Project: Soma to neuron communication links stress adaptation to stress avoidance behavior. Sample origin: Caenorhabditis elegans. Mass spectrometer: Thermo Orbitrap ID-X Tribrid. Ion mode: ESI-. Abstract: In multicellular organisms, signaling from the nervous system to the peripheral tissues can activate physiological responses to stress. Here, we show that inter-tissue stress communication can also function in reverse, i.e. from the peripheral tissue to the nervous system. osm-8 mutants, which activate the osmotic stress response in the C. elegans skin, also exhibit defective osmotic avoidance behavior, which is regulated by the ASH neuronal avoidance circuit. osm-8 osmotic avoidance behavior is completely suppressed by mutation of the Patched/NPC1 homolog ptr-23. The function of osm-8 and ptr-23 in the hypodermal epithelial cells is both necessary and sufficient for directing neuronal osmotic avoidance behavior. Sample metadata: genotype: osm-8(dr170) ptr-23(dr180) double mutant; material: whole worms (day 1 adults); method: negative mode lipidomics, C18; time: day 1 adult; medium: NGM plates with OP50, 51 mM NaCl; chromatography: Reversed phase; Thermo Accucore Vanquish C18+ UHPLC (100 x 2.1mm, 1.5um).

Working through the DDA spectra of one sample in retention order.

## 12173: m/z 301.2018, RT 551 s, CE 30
59.0137  100 C2H3O2-, 87.0088  29 C3H3O3-, 113.0611  18 C6H9O2- (loss of C10H20O3), 121.0298  19 C7H5O2- (loss of C9H24O3), 127.0398  18 C6H7O3- (loss of C10H22O2), 301.2024  36 C16H29O5- (precursor).
Result: Composition C16H29O5-; not identified further.

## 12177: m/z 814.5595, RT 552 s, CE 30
168.0432  6 C4H11NO4P-, 224.0681  3, 251.2013  24 C16H27O2-, 252.2036  1, 253.2173  66 C16H29O2-, 254.2212  3, 265.2175  2, 267.2330  2, 279.2329  100 C18H31O2-, 280.2370  4, 281.2487  15 C18H33O2-, 460.2812  1, 478.2927  5 C23H45NO7P-, 504.3061  2, 506.3226  1, 740.5240  31 C41H75NO8P- (loss of C3H6O2), 741.5240  3.
Result: Head-group and chain ions give phosphatidylcholine: PC 16:1_18:2, C42H78NO8P, [M+CH3COO]-.

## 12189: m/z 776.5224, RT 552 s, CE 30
119.0935  1, 168.0435  5 C4H11NO4P-, 213.1883  1, 224.0706  5 C14H10NO2-, 241.1854  2, 241.2172  51 C15H29O2-, 242.2210  2, 252.2045  1, 253.1883  2, 253.2172  100 C16H29O2-, 254.2225  5, 257.2271  5 C19H29-, 267.2328  22 C17H31O2-, 268.2367  1, 281.2499  3, 301.2173  26 C20H29O2-, 302.2219  1, 460.2953  1, 466.2958  4 C29H40NO4-, 478.3041  1, 492.3097  4, 702.5093  22, 703.5162  3, 776.5330  3.
Result: Ion C44H75NO8P-, likely [M-H]- of C44H76NO8P; structure open.

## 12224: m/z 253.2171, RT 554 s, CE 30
59.0088  10, 68.9709  9, 92.0783  12, 175.8116  10, 207.2372  12, 209.1547  100 C13H21O2- (loss of C3H8), 253.2170  97 C16H29O2- (precursor).
Result: Composition C16H29O2-; not identified further. Possibly formed in the source.

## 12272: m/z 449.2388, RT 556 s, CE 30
59.0139  100 C2H3O2-, 72.0365  32, 87.0089  38 C3H3O3-, 99.0454  34 C5H7O2-, 106.9817  33, 212.1232  27, 247.0098  39 C8H7O9-.
Result: Composition C21H37O10-; not identified further. Another ion of the same compound would help confirm this.

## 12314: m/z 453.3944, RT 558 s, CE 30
59.0138  100 C2H3O2-, 61.9632  2, 393.3747  16 C26H49O2- (loss of C2H4O2), 411.3847  72 C26H51O3- (loss of C2H2O), 442.8128  3, 453.3954  61 C28H53O4- (precursor).
Result: Composition C28H53O4-; not identified further.

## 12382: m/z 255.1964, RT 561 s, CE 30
57.0703  4 C4H9- (loss of C11H18O3), 87.0081  6 C3H3O3- (loss of C12H24), 162.8578  5, 255.1968  100 C15H27O3- (precursor).
Result: Composition C15H27O3-; not identified further.

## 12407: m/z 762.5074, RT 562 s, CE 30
92.1142  3, 92.9972  4, 108.0152  4, 140.0117  6 C2H7NO4P-, 196.0383  4 C5H11NO5P-, 276.2679  4, 277.2173  7 C18H29O2-, 279.2331  100 C18H31O2-, 280.2360  4, 295.2285  18 C18H31O3-, 303.2331  67 C20H31O2-, 305.2493  8 C20H33O2-, 621.8021  4, 748.5057  4, 762.5070  10 C43H73NO8P- (precursor).
Result: Head-group and chain ions give phosphatidylethanolamine: PE 18:2_20:4, C43H74NO8P, [M-H]-.

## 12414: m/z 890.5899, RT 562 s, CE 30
168.0431  5 C4H11NO4P-, 224.0694  4, 259.2431  2, 303.2330  97 C20H31O2-, 304.2362  7, 305.2485  100 C20H33O2-, 306.2519  7, 510.2986  1, 512.3145  1, 528.3089  4 C27H47NO7P-, 530.3253  4 C27H49NO7P-, 816.5547  26 C47H79NO8P- (loss of C3H6O2), 817.5570  6.
Result: Fragments are those of a phosphatidylcholine. Mass fits PC 20:3_20:4, C48H82NO8P, as [M+CH3COO]-.

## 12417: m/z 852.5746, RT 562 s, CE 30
114.9591  2, 124.1019  2, 168.0433  6 C4H11NO4P-, 224.0703  3, 259.2441  3, 267.2329  64 C17H31O2-, 268.2375  5, 277.2180  2, 281.2494  16 C18H33O2-, 289.2174  27 C19H29O2-, 291.2332  2, 303.2327  100 C20H31O2-, 304.2363  10, 305.2472  3, 444.2375  2, 492.3129  5, 529.8875  3, 758.1171  2, 778.5402  28 C44H77NO8P- (loss of C3H6O2), 779.5331  3.
Result: phosphatidylcholine; PC 17:1_20:4; C45H80NO8P; [M+CH3COO]-.

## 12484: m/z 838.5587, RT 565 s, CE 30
168.0429  5 C4H11NO4P-, 203.1808  3, 224.0690  3, 255.2328  60 C16H31O2-, 256.2358  3, 257.2273  18 C19H29-, 301.2172  100 C20H29O2-, 302.2209  7, 462.3022  2, 480.3093  11 C23H47NO7P-, 481.3095  1, 764.5238  26 C43H75NO8P- (loss of C3H6O2), 765.5259  4.
Result: Lipid: PC 16:0_20:5 (C44H78NO8P, [M+CH3COO]-).

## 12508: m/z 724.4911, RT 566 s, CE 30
113.1231  3, 140.0129  4, 241.2174  45 C15H29O2-, 242.2265  3, 303.2332  100 C20H31O2-, 303.2748  6, 304.2372  7, 438.2687  9, 661.8470  4, 721.2908  4, 724.4890  11 C40H71NO8P- (precursor).
Result: Level 3: PE 15:0_20:4 | C40H72NO8P | [M-H]-.

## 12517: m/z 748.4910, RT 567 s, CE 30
140.0117  7 C2H7NO4P-, 196.0382  7 C5H11NO5P-, 203.1812  3, 257.2274  21 C19H29-, 257.2595  1, 258.2312  1, 267.1949  2, 267.2020  1, 267.2328  72 C17H31O2-, 268.2368  4, 301.1714  2, 301.1815  1, 301.2171  100 C20H29O2-, 302.2207  9, 446.2688  2, 464.2782  12 C22H43NO7P-, 748.4921  9 C42H71NO8P- (precursor).
Result: Level 3: PE 17:1_20:5 | C42H72NO8P | [M-H]-.

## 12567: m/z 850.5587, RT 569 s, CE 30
115.1370  4, 168.0432  6 C4H11NO4P-, 257.2279  14 C19H29-, 281.2489  63 C18H33O2-, 301.2169  100 C20H29O2-, 302.2219  16, 506.3279  11, 748.0016  7, 790.5425  21.
Result: Level 3: PC 18:1_20:5 | C46H80NO8P | [M+HCOO]-. Chain lengths come from the fragments; sn-positions and double-bond positions are open.

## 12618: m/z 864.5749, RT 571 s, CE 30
168.0430  5 C4H11NO4P-, 203.1805  3, 224.0692  4, 257.2274  19 C19H29-, 281.2485  62 C18H33O2-, 282.2519  3, 301.2172  100 C20H29O2-, 302.2206  6, 488.3156  2, 506.3250  12 C25H49NO7P-, 790.5392  28 C45H77NO8P- (loss of C3H6O2), 791.5428  4.
Result: [M+CH3COO]- of PC 18:1_20:5, C46H80NO8P (rule-based lipid annotation).

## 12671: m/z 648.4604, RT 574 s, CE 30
140.0115  4, 167.1075  3, 213.1862  3, 227.2014  76 C14H27O2-, 241.2171  100 C15H29O2-, 304.1184  3, 309.9548  3, 406.2397  3, 424.2413  3, 505.4720  3, 535.3260  3, 648.4606  10 C34H67NO8P- (precursor).
Result: phosphatidylethanolamine; PE 14:0_15:0; C34H68NO8P; [M-H]-.

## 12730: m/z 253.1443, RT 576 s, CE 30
74.8998  13, 76.0080  13, 76.0138  15, 152.8876  12, 187.1429  15, 209.1548  100 C13H21O2- (loss of CO2).
Result: Ion C14H21O4-, likely [M-H]- of C14H22O4; structure open.
Chance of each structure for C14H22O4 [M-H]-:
C=C1C(=O)OC(CCCCCCCC)C1C(=O)O: 26%
4-methyl-2-octyl-5-oxo-2H-furan-3-carboxylic acid, CCCCCCCCC1OC(=O)C(C)=C1C(=O)O: 3%
none of these: 71%

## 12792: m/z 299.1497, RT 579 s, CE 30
57.0345  47 C3H5O-, 59.0139  84 C2H3O2-, 77.8989  31, 87.0088  44 C3H3O3-, 93.0032  32, 112.0169  33 C5H4O3-•, 113.0612  30 C6H9O2- (loss of C9H14O4), 281.2133  40, 299.1511  100 C15H23O6- (precursor).
Result: Composition C15H23O6-; not identified further.
